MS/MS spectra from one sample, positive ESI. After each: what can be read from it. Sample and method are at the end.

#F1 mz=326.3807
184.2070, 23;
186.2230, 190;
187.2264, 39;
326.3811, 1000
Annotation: Didecyl-dimethylammonium, CCCCCCCCCC[N+](C)(C)CCCCCCCCCC or a close isomer (C22H48N, [M]+). (p = 0.96). Elutes at 7.9 min.
Peak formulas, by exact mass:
- 184.2070: C12H26N+
- 186.2230: C12H28N+
- 326.3811: C22H48N+ precursor
Structure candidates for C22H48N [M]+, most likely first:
- Didecyl-dimethylammonium, CCCCCCCCCC[N+](C)(C)CCCCCCCCCC, p=0.96
- not listed, p=0.04

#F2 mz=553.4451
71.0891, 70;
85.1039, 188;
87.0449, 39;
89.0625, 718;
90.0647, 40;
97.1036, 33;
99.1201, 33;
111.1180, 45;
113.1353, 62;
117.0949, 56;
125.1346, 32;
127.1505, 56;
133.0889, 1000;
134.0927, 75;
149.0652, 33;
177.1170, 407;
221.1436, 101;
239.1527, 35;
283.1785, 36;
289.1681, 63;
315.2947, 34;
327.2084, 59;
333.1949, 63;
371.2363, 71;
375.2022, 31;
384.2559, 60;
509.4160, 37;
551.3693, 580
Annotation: The ion is C28H61N2O8+. This ion alone may not settle the call. (p = 0.90). Elutes at 7.3 min.
Peak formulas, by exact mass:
- 111.1180: C8H15+
- 371.2363: C15H35N2O8+
- 384.2559: C17H38NO8+

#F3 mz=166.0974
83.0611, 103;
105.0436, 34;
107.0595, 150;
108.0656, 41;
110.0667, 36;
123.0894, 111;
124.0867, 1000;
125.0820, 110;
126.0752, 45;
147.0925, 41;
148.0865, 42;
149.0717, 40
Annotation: Likely formula C8H11N3O ([M+H]+, ion C8H12N3O+). (p = 0.82). Elutes at 12.1 min.
Peak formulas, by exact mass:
- 83.0611: C4H7N2+ (loss of C4H5NO)
- 107.0595: C6H7N2+ (loss of C2H5NO)
- 124.0867: C6H10N3+ (loss of C2H2O)
- 148.0865: C8H10N3+ (loss of H2O)
Structure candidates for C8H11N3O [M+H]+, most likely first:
- N-(2,4-diaminophenyl)acetamide, CC(=O)Nc1ccc(N)cc1N, p=0.06
- CC(=O)Nc1ccc(C)c(N)n1 (in silico), p=0.05
- CC(=O)Nc1nc(N)ccc1C (in silico), p=0.04
- CC(=O)Nc1cc(C)cc(N)n1 (in silico), p=0.04
- not listed, p=0.81

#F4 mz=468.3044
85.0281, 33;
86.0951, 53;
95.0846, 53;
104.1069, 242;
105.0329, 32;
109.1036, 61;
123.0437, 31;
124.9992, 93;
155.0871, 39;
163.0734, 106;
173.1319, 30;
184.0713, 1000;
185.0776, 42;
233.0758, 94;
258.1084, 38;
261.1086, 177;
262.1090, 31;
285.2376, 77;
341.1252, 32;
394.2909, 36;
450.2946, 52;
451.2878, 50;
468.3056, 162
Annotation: [M+H]+ of C22H46NO7P. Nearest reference: LPC 14:0; the fit is partial. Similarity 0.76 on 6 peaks. Elutes at 5.9 min.
Peak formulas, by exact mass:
- 86.0951: C5H12N+
- 104.1069: C5H14NO+
- 124.9992: C2H6O4P+
- 258.1084: C8H21NO6P+
- 450.2946: C22H45NO6P+ (loss of H2O)
- 468.3056: C22H47NO7P+ precursor

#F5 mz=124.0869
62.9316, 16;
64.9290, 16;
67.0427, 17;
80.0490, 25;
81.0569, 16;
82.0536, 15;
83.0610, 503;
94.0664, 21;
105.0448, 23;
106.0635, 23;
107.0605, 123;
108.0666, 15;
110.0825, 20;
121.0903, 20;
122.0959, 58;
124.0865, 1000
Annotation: The ion is C6H10N3+. (p = 1.00). Elutes at 12.2 min.
Peak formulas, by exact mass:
- 80.0490: C5H6N+ (loss of CH4N2)
- 83.0610: C4H7N2+ (loss of C2H3N)
- 107.0605: C6H7N2+ (loss of NH3)
- 124.0865: C6H10N3+ precursor

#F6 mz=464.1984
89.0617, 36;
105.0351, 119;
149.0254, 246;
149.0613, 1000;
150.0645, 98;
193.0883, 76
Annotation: Likely formula C23H26O9 ([M+NH4]+, ion C23H30NO9+). (p = 0.99). Elutes at 5.2 min.
Peak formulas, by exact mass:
- 105.0351: C7H5O+
- 149.0254: C8H5O3+
- 149.0613: C9H9O2+
Structure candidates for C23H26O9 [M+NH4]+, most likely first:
- O=C(OCCOCCOC(=O)c1ccccc1C(=O)OCCOCCO)c1ccccc1 (in silico), p=0.23
- not listed, p=0.77

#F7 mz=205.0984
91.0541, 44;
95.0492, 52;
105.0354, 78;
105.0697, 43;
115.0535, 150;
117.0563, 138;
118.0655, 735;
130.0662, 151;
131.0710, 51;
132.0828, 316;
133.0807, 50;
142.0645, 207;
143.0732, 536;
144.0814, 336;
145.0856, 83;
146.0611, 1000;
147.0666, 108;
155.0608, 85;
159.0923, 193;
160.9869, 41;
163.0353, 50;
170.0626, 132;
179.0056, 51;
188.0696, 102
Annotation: Putatively Tryptophan (C11H12N2O2, [M+H]+): NC(Cc1c[nH]c2ccccc12)C(=O)O. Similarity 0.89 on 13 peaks. Elutes at 0.9 min.
Peak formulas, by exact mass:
- 91.0541: C7H7+
- 115.0535: C9H7+ (loss of C2H6N2O2)
- 118.0655: C8H8N+ (loss of C3H5NO2)
- 130.0662: C9H8N+ indolylmethyl (quinolinium)
- 132.0828: C9H10N+ (loss of C2H3NO2)
- 142.0645: C10H8N+ (loss of CH5NO2)
- 144.0814: C10H10N+ (loss of CH3NO2)
- 146.0611: C9H8NO+ (loss of C2H5NO)
- 159.0923: C10H11N2+ tryptophan immonium
- 188.0696: C11H10NO2+ (loss of NH3)

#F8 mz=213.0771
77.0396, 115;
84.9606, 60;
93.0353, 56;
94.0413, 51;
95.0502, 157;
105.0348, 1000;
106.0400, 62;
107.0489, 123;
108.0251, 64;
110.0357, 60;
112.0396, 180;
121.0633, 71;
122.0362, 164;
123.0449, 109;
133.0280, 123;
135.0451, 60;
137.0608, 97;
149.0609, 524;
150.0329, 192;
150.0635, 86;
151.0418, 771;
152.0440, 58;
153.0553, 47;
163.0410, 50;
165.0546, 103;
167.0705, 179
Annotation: Likely formula C10H12O5 ([M+H]+, ion C10H13O5+). (p = 0.91). Elutes at 0.9 min.
Peak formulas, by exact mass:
- 77.0396: C6H5+
- 93.0353: C6H5O+
- 95.0502: C6H7O+
- 105.0348: C7H5O+
- 107.0489: C7H7O+
- 121.0633: C8H9O+ (loss of C2H4O4)
- 123.0449: C7H7O2+ (loss of C3H6O3)
- 133.0280: C8H5O2+ (loss of C2H8O3)
- 135.0451: C8H7O2+ (loss of C2H6O3)
- 137.0608: C8H9O2+ (loss of C2H4O3)
- 149.0609: C9H9O2+ (loss of CH2O2 + H2O)
- 153.0553: C8H9O3+ (loss of C2H4O2)
- 163.0410: C9H7O3+ (loss of CH6O2)
- 165.0546: C9H9O3+ (loss of CH4O2)
- 167.0705: C9H11O3+ (loss of CH2O2)

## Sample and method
Source: Homo sapiens
Instrument: maXis
Preparation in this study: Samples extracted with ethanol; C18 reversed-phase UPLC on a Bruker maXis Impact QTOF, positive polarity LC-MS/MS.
Material: feces
Method: C18 RP-UPLC maXis Impact positive mode
Clinical group: healthy late preterm infant
